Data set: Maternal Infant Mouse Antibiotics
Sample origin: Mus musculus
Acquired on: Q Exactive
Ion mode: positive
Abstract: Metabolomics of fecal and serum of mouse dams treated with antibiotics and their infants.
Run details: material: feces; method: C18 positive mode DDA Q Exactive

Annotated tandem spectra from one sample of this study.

Scan(id="F1", prec_mz=162.1127, precursor_charge="1+", rt_seconds=14, peakList=[(60.0813, 19.8, "C3H10N+"), (70.0655, 2.1, "C4H8N+ (C3H8O3 lost)"), (73.0651, 1.1, "C4H9O+ (C3H7NO2 lost)"), (84.0446, 4.2, "C4H6NO+ (C3H10O2 lost)"), (84.0810, 1.4, "C5H10N+ (C2H6O3 lost)"), (84.9599, 3.9), (85.0286, 6.0, "C4H5O2+ (C3H11NO lost)"), (90.0551, 2.1, "C3H8NO2+ (C4H8O lost)"), (98.0602, 1.9, "C5H8NO+ (C2H8O2 lost)"), (98.9867, 1.4), (102.0915, 10.1, "C5H12NO+ (C2H4O2 lost)"), (103.0391, 26.2, "C4H7O3+ (C3H9N lost)"), (104.0424, 1.2), (116.0708, 3.2, "C5H10NO2+ (C2H6O lost)"), (130.0501, 1.1), (144.0658, 1.2), (162.1127, 100.0, "precursor")])
Call: Composition C7H16NO3+; not identified further. Confidence 1.00.

Scan(id="F2", prec_mz=204.1234, precursor_charge="1+", rt_seconds=16, peakList=[(60.0813, 16.2, "C3H10N+"), (84.9599, 13.9), (85.0286, 100.0, "C4H5O2+"), (86.0320, 4.3), (98.9867, 8.1), (100.0758, 7.8, "C5H10NO+"), (116.9973, 4.1), (144.9923, 17.7), (145.0497, 13.6, "C6H9O4+ (C3H9N lost)"), (163.0028, 11.0), (204.1235, 36.6, "precursor")])
Call: Composition C9H18NO4+; not identified further. Class: Carboxylic acids and derivatives. Confidence 1.00.

Scan(id="F3", prec_mz=162.0553, precursor_charge="1+", rt_seconds=31, peakList=[(81.0701, 0.7), (84.9599, 1.0), (85.0286, 1.0, "C4H5O2+ (C5H3N lost)"), (85.0650, 0.6), (87.0443, 0.6), (91.0544, 0.6, "C7H7+ (C2HNO2 lost)"), (103.0391, 1.1), (103.0544, 0.7, "C8H7+ (CHNO2 lost)"), (105.0337, 6.7, "C7H5O+ (C2H3NO lost)"), (106.0653, 1.3, "C7H8N+ (C2O2 lost)"), (116.0496, 4.2, "C8H6N+ (CH2O2 lost)"), (116.0708, 0.8), (122.0272, 0.7), (131.0493, 1.4), (134.0603, 10.7, "C8H8NO+ (CO lost)"), (135.0636, 0.9), (144.0447, 6.2, "C9H6NO+ (H2O lost)"), (162.0553, 100.0, "precursor")])
Call: Likely formula C9H7NO2 ([M+H]+, ion C9H8NO2+). Confidence 0.95.

Scan(id="F4", prec_mz=227.1031, precursor_charge="1+", rt_seconds=32, peakList=[(70.0655, 37.5, "C4H8N+ pyrrolinium (proline/pyrrolidine immonium)"), (84.0446, 55.3, "C4H6NO+"), (116.0708, 100.0, "C5H10NO2+"), (117.0741, 5.6), (181.0974, 14.9, "C9H13N2O2+ (CH2O2 lost)"), (209.0923, 10.4, "C10H13N2O3+ (H2O lost)"), (227.1030, 26.4, "precursor")])
Call: [M+H]+ of PyroGlu-Pro (C10H14N2O4); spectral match. C1(C(=O)O)CCCN1C(=O)C1CCC(=O)N1

Scan(id="F5", prec_mz=220.1185, precursor_charge="1+", rt_seconds=33, peakList=[(60.0449, 4.6), (72.0448, 9.1, "C3H6NO+"), (85.0650, 7.4, "C5H9O+"), (86.0966, 4.7, "C5H12N+"), (90.0551, 100.0, "C3H8NO2+"), (98.0238, 7.6, "C4H4NO2+"), (103.0754, 6.5, "C5H11O2+"), (116.0343, 14.7, "C4H6NO3+"), (124.0759, 12.5, "C7H10NO+ (C2H8O4 lost)"), (142.0865, 6.2, "C7H12NO2+ (C2H6O3 lost)"), (184.0970, 22.5, "C9H14NO3+ (2 H2O lost)"), (202.1073, 31.7, "C9H16NO4+ (H2O lost)"), (220.1182, 32.5, "precursor")])
Call: [M+H]+, C9H17NO5, O=C(NCCC(=O)O)C(O)C(C)(C)CO, pantothenic acid [level 2]

Scan(id="F6", prec_mz=163.0756, precursor_charge="1+", rt_seconds=36, peakList=[(73.0652, 5.3), (84.9599, 6.3), (95.0493, 5.2, "C6H7O+ (C4H4O lost)"), (103.0391, 4.1), (105.0337, 100.0, "C7H5O+ (C3H6O lost)"), (106.0370, 9.0), (116.0708, 4.1), (123.0442, 21.7, "C7H7O2+ (C3H4 lost)"), (127.0756, 6.9), (136.0760, 4.6), (163.0757, 23.4, "precursor")])
Call: Composition C10H11O2+; not identified further. Confidence 1.00.
Candidates, with the chance of each: 0.21 CC(C)C(=O)c1ccc(O)c(O)c1 as [M+H-H2O]+; 0.11 Allyl benzoate, C=CCOC(=O)c1ccccc1 as [M+H]+; 0.04 prop-1-en-2-yl benzoate, C=C(C)OC(=O)c1ccccc1 as [M+H]+; 0.64 not listed

Scan(id="F7", prec_mz=232.1549, precursor_charge="1+", rt_seconds=38, peakList=[(56.0501, 5.4, "C3H6N+"), (60.0814, 10.0, "C3H10N+"), (74.0604, 60.2, "C3H8NO+"), (85.0286, 100.0, "C4H5O2+"), (86.0966, 16.9, "C5H12N+"), (132.1022, 15.6, "C6H14NO2+"), (173.0812, 16.4, "C8H13O4+ (C3H9N lost)"), (187.1444, 10.1), (215.1394, 4.0), (232.1548, 37.5, "precursor")])
Call: [M+H]+ of CAR 4:0, C11H21NO4 (rule-based lipid annotation).

Scan(id="F8", prec_mz=360.1809, precursor_charge="1+", rt_seconds=41, peakList=[(85.0287, 5.4, "C4H5O2+"), (86.0967, 38.0), (105.0337, 37.3, "C7H5O+"), (116.0708, 5.7), (163.0757, 100.0, "C10H11O2+"), (164.0789, 11.3), (185.0560, 4.0), (230.0779, 4.5)])
Call: Composition C20H26NO5+; not identified further. Confidence 1.00.

Scan(id="F9", prec_mz=194.1179, precursor_charge="1+", rt_seconds=44, peakList=[(58.0657, 5.3, "C3H8N+"), (120.0446, 51.9, "C7H6NO+ (C4H10O lost)"), (121.0286, 100.0, "C7H5O2+ (C4H11N lost)"), (135.0443, 14.0, "C8H7O2+ (C3H9N lost)"), (153.0548, 6.7), (167.1546, 13.8), (179.0705, 5.4), (194.1178, 44.2, "precursor")])
Call: Likely formula C11H15NO2 ([M+H]+, ion C11H16NO2+). Confidence 0.92.
Candidates for C11H15NO2 [M+H]+, with the chance of each: 0.25 Butyl anthranilate, CCCCOC(=O)c1ccccc1N; 0.05 Isobutyl anthranilate, CC(C)COC(=O)c1ccccc1N; 0.70 not listed

Scan(id="F10", prec_mz=222.1129, precursor_charge="1+", rt_seconds=53, peakList=[(58.0656, 49.4, "C3H8N+"), (59.0735, 5.9), (60.0813, 7.8, "C3H10N+"), (70.0655, 5.8, "C4H8N+"), (79.0545, 9.2, "C6H7+"), (81.0338, 2.9, "C5H5O+"), (84.0810, 4.2, "C5H10N+"), (91.0543, 19.5, "C7H7+"), (93.0700, 22.6, "C7H9+"), (95.0857, 3.1, "C7H11+"), (101.0599, 10.6, "C5H9O2+"), (105.0336, 3.8, "C7H5O+"), (118.0414, 3.4), (119.0493, 47.1, "C8H7O+"), (120.0528, 4.7), (120.0809, 5.9, "C8H10N+"), (121.0650, 15.2, "C8H9O+"), (123.0805, 3.7, "C8H11O+ (C4H5NO2 lost)"), (135.0442, 11.8, "C8H7O2+ (C4H9NO lost)"), (137.9642, 4.3), (149.0236, 6.7, "C8H5O3+ (C4H11N lost)"), (149.0713, 10.6), (155.9750, 11.0), (162.0550, 3.4, "C9H8NO2+ (C3H8O lost)"), (163.0390, 10.1, "C9H7O3+ (C3H9N lost)"), (165.0548, 27.0, "C9H9O3+ (C3H7N lost)"), (169.0497, 3.1), (177.9566, 3.7), (178.1228, 53.6, "C11H16NO+ (CO2 lost)"), (179.1262, 5.9), (182.9623, 4.1), (194.0815, 2.8, "C10H12NO3+ (C2H4 lost)"), (200.9725, 8.9), (205.0725, 3.0), (206.0819, 3.1, "C11H12NO3+ (CH4 lost)"), (222.1127, 100.0, "precursor")])
Call: Composition C12H16NO3+; not identified further. Confidence 1.00.

Scan(id="F11", prec_mz=190.1076, precursor_charge="1+", rt_seconds=54, peakList=[(69.0703, 68.9, "C5H9+"), (73.0652, 5.3, "C4H9O+"), (75.0266, 50.6), (76.0396, 100.0, "C2H6NO2+"), (97.0649, 10.9, "C6H9O+ (C2H7NO3 lost)"), (98.0601, 6.9, "C5H8NO+ (C3H8O3 lost)"), (101.0235, 5.2, "C4H5O3+ (C4H11NO lost)"), (126.0552, 4.5, "C6H8NO2+ (C2H8O2 lost)"), (144.0657, 16.4, "C6H10NO3+ (C2H6O lost)"), (146.0602, 8.9), (172.0970, 15.4, "C8H14NO3+ (H2O lost)"), (190.1073, 5.8, "precursor")])
Call: Composition C8H16NO4+; not identified further. Confidence 1.00.

Scan(id="F12", prec_mz=216.1234, precursor_charge="1+", rt_seconds=54, peakList=[(69.0702, 7.0, "C5H9+"), (70.0655, 9.1, "C4H8N+"), (72.0811, 6.9, "C4H10N+"), (81.0701, 6.2, "C6H9+"), (83.0493, 5.2, "C5H7O+"), (84.0446, 33.4, "C4H6NO+"), (84.0809, 10.2, "C5H10N+"), (85.0650, 6.0, "C5H9O+"), (86.0967, 5.5, "C5H12N+"), (93.0699, 5.4, "C7H9+"), (95.0492, 5.5, "C6H7O+"), (96.0445, 24.0, "C5H6NO+"), (98.0602, 5.8, "C5H8NO+"), (102.0914, 5.9, "C5H12NO+"), (111.0442, 18.3, "C6H7O2+"), (114.0551, 52.7, "C5H8NO2+"), (121.0649, 100.0, "C8H9O+ (C2H9NO3 lost)"), (122.0682, 6.9), (123.0804, 5.4, "C8H11O+ (C2H7NO3 lost)"), (130.0499, 25.8, "C5H8NO3+ (C5H10O lost)"), (135.0807, 6.7, "C9H11O+ (CH7NO3 lost)"), (142.0501, 67.9, "C6H8NO3+ (C4H10O lost)"), (144.0806, 6.8, "C10H10N+ (H8O4 lost)"), (152.0708, 12.1, "C8H10NO2+ (C2H8O2 lost)"), (154.0865, 13.3, "C8H12NO2+ (C2H6O2 lost)"), (155.0704, 31.2, "C8H11O3+ (C2H7NO lost)"), (156.0657, 7.9, "C7H10NO3+ (C3H8O lost)"), (172.0969, 8.8, "C8H14NO3+ (C2H4O lost)"), (173.0812, 21.7, "C8H13O4+ (C2H5N lost)"), (181.0862, 6.3, "C10H13O3+ (H2O + NH3 lost)"), (198.0762, 25.6), (198.1124, 38.6, "C10H16NO3+ (H2O lost)"), (199.0962, 6.4, "C10H15O4+ (NH3 lost)"), (199.1157, 5.9), (200.0919, 5.6, "C9H14NO4+ (CH4 lost)"), (216.1234, 23.4, "precursor")])
Call: Likely formula C10H17NO4 ([M+H]+, ion C10H18NO4+). Confidence 0.94.
Candidates for C10H17NO4 [M+H]+, with the chance of each: 0.42 CC(C)(O)CCN1C(=O)CCC1C(=O)O; 0.58 not listed

Scan(id="F13", prec_mz=224.1286, precursor_charge="1+", rt_seconds=64, peakList=[(58.0657, 14.3, "C3H8N+"), (60.0813, 8.5, "C3H10N+"), (70.0656, 2.9, "C4H8N+"), (79.0545, 12.3, "C6H7+"), (81.0700, 2.8, "C6H9+"), (86.0965, 2.3, "C5H12N+"), (87.0442, 3.7, "C4H7O2+"), (91.0543, 4.3, "C7H7+"), (91.8912, 3.1), (93.0701, 36.6, "C7H9+"), (94.0733, 2.0), (95.0491, 2.3, "C6H7O+"), (101.0598, 4.0, "C5H9O2+"), (105.0337, 2.6, "C7H5O+"), (107.0492, 2.3, "C7H7O+"), (113.9639, 5.0), (119.0493, 4.7, "C8H7O+"), (120.0526, 2.6), (121.0650, 20.5, "C8H9O+"), (137.9643, 3.0), (141.9588, 4.3), (146.0603, 3.0, "C9H8NO+ (C3H10O2 lost)"), (149.0238, 3.3), (151.0759, 1.9, "C9H11O2+ (C3H7NO lost)"), (155.9750, 10.1), (156.9829, 3.5), (165.0548, 37.5, "C9H9O3+ (C3H9N lost)"), (166.0583, 3.0), (174.9931, 2.0), (177.9565, 5.8), (179.1257, 3.1), (182.9618, 2.6), (200.9725, 7.8), (207.1135, 5.3), (207.1387, 1.9), (224.1285, 100.0, "precursor")])
Call: Composition C12H18NO3+; not identified further. Confidence 1.00.

Scan(id="F14", prec_mz=261.1450, precursor_charge="1+", rt_seconds=68, peakList=[(84.0446, 31.6, "C4H6NO+"), (86.0966, 100.0, "C5H12N+"), (87.1000, 5.2), (130.0502, 15.7, "C5H8NO3+"), (132.1021, 72.0, "C6H14NO2+"), (188.0709, 4.8), (198.1127, 14.8, "C10H16NO3+ (CH5NO2 lost)"), (244.1183, 11.8, "C11H18NO5+ (NH3 lost)"), (261.1450, 16.1, "precursor")])
Call: C11H20N2O5, seen as [M+H]+. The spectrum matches gamma-Glutamylleucine, OC(=O)C(CC(C)C)N=C(O)CCC(N)C(=O)O (MSI level 2). Regioisomers cannot be ruled out by MS2.

Scan(id="F15", prec_mz=218.1392, precursor_charge="1+", rt_seconds=71, peakList=[(56.0501, 6.4, "C3H6N+"), (67.0547, 7.0, "C5H7+"), (69.0703, 5.3, "C5H9+"), (85.0287, 4.8, "C4H5O2+"), (86.0966, 12.4, "C5H12N+"), (109.1014, 17.2, "C8H13+"), (111.0444, 6.6, "C6H7O2+"), (119.0855, 4.3, "C9H11+ (CH9NO4 lost)"), (137.0600, 41.4, "C8H9O2+ (C2H11NO2 lost)"), (137.0965, 7.1, "C9H13O+ (CH7NO3 lost)"), (138.0634, 4.1), (154.1230, 100.0, "C9H16NO+ (CH2O2 + H2O lost)"), (155.0704, 7.0, "C8H11O3+ (C2H9NO lost)"), (155.1264, 7.8), (165.0914, 5.1, "C10H13O2+ (2 H2O + NH3 lost)"), (172.0761, 7.4), (172.1335, 96.7, "C9H18NO2+ (CH2O2 lost)"), (173.0809, 6.7, "C8H13O4+ (C2H7N lost)"), (173.1368, 8.8), (183.0654, 9.4), (192.0297, 4.1), (200.0709, 12.7), (200.1284, 10.6, "C10H18NO3+ (H2O lost)"), (218.1391, 13.4, "precursor")])
Call: Composition C10H20NO4+; not identified further. Class: Carboxylic acids and derivatives. Confidence 1.00.

Scan(id="F16", prec_mz=163.0757, precursor_charge="1+", rt_seconds=72, peakList=[(76.0219, 10.9), (84.9599, 5.4), (105.0006, 5.0), (105.0337, 100.0, "C7H5O+ (C3H6O lost)"), (106.0370, 6.5), (116.0708, 4.4), (122.0273, 28.4), (163.0757, 24.8, "precursor")])
Call: Likely formula C10H10O2 ([M+H]+, ion C10H11O2+). Confidence 0.99.
Candidates, with the chance of each: 0.21 Allyl benzoate, C=CCOC(=O)c1ccccc1 as [M+H]+; 0.12 CC(C)C(=O)c1ccc(O)c(O)c1 as [M+H-H2O]+; 0.07 Benzoylacetone, CC(=O)CC(=O)c1ccccc1 as [M+H]+; 0.60 not listed

Scan(id="F17", prec_mz=216.1235, precursor_charge="1+", rt_seconds=83, peakList=[(67.0546, 4.8, "C5H7+"), (71.0495, 5.2, "C4H7O+"), (72.0811, 8.4, "C4H10N+"), (76.0396, 9.2, "C2H6NO2+"), (81.0702, 8.1, "C6H9+"), (93.0700, 5.1, "C7H9+"), (95.0493, 4.0, "C6H7O+"), (95.0856, 37.6, "C7H11+"), (97.0650, 45.3, "C6H9O+"), (99.0442, 8.8, "C5H7O2+"), (99.0805, 35.7, "C6H11O+"), (111.0442, 8.0, "C6H7O2+"), (123.0806, 20.9, "C8H11O+ (C2H7NO3 lost)"), (141.0912, 100.0, "C8H13O2+ (C2H5NO2 lost)"), (142.0946, 9.3), (153.0914, 4.8, "C9H13O2+ (CH5NO2 lost)"), (155.0705, 12.8, "C8H11O3+ (C2H7NO lost)"), (173.0811, 14.2, "C8H13O4+ (C2H5N lost)"), (181.0862, 8.3, "C10H13O3+ (H2O + NH3 lost)"), (199.0968, 4.8, "C10H15O4+ (NH3 lost)"), (216.1235, 7.6, "precursor")])
Call: Composition C10H18NO4+; not identified further. Class: Carboxylic acids and derivatives. Confidence 1.00.

Scan(id="F18", prec_mz=211.0966, precursor_charge="1+", rt_seconds=100, peakList=[(105.0337, 52.1, "C7H5O+"), (106.0370, 4.7), (149.0600, 100.0, "C9H9O2+ (C2H6O2 lost)"), (150.0634, 11.0)])
Call: Likely formula C11H14O4 ([M+H]+, ion C11H15O4+). Class: Benzene and substituted derivatives. Confidence 0.98.
Candidates for C11H14O4 [M+H]+, with the chance of each: 0.56 2-(2-Hydroxyethoxy)ethyl benzoate, O=C(OCCOCCO)c1ccccc1; 0.44 not listed
